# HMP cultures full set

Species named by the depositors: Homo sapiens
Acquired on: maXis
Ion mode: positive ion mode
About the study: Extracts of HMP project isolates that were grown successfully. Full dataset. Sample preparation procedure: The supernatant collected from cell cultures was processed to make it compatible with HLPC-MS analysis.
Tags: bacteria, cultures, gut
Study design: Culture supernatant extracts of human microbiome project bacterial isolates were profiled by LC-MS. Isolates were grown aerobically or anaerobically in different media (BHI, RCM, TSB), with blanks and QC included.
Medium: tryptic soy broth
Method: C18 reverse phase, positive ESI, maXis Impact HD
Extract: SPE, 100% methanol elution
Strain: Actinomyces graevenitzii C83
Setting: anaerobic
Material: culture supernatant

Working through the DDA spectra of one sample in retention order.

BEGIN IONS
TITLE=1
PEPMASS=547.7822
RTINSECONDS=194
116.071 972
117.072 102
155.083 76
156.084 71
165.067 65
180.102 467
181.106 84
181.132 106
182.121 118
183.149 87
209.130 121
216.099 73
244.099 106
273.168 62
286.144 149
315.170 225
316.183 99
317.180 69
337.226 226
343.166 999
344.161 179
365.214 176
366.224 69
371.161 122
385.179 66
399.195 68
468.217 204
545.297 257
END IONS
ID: Unassigned.

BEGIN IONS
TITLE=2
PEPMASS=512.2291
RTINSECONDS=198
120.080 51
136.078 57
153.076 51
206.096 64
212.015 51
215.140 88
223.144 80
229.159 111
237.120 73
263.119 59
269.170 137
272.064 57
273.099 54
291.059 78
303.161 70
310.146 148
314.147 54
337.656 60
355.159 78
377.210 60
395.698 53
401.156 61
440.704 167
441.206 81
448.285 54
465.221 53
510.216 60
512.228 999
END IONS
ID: No confident match or formula.

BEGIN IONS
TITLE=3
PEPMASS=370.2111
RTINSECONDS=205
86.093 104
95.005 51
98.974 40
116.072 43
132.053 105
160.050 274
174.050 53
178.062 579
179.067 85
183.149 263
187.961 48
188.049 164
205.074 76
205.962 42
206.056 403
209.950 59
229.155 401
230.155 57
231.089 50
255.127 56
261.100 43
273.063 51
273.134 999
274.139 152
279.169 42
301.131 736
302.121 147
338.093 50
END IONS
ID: Unassigned.

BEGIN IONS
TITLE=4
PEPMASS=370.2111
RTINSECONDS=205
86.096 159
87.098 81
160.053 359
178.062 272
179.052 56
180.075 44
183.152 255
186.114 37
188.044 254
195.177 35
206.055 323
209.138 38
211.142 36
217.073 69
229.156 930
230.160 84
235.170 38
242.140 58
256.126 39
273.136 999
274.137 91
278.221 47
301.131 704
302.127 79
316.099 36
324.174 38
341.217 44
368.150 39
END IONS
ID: No annotation.

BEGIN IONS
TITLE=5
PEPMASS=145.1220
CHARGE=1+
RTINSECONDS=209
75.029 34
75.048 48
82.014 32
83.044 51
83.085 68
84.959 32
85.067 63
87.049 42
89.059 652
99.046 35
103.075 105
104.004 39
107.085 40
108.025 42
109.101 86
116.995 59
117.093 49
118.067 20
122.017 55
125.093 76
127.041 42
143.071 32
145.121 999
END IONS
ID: C8H17O2+; most likely C8H16O2 as [M+H]+. No structure assigned.
Ranked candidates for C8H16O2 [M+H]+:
octanoate, CCCCCCCC(=O)O (38%)
Hexyl acetate, CCCCCCOC(C)=O (16%)
Isobutyl butyrate, CCCC(=O)OCC(C)C (11%)
not listed (35%)
Peak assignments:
83.085 = C6H11+ loss of C2H6O2
103.075 = C5H11O2+ loss of C3H6
109.101 = C8H13+ loss of 2 H2O
145.121 = C8H17O2+ precursor

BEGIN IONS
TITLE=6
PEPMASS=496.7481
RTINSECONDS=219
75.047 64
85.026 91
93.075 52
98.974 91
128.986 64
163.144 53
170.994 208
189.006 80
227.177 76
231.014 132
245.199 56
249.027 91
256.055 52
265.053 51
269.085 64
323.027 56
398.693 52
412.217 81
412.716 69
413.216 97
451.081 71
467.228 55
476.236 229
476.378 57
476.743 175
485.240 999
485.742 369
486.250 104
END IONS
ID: No annotation.

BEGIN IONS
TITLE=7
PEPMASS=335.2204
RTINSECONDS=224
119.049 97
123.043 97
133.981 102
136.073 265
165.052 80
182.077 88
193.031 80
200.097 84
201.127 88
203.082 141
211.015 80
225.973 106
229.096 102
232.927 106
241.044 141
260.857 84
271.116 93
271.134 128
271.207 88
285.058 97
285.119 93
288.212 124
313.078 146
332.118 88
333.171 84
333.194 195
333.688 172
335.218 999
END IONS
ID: Unassigned.

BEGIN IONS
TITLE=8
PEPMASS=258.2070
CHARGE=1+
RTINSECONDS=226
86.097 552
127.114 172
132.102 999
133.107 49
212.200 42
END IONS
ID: C14H28NO3+; most likely C14H27NO3 as [M+H]+. No structure assigned. Likely class: Carboxylic acids and derivatives.
Ranked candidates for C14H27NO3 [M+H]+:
Leu-C8:0, CCCCCCCC(=O)NC(CC(C)C)C(=O)O (14%)
3-methyl-2-(octanoylamino)pentanoic acid, CCCCCCCC(=O)NC(C(=O)O)C(C)CC (in silico) (6%)
not listed (80%)
Peak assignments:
86.097 = C5H12N+
132.102 = C6H14NO2+
212.200 = C13H26NO+ loss of CH2O2
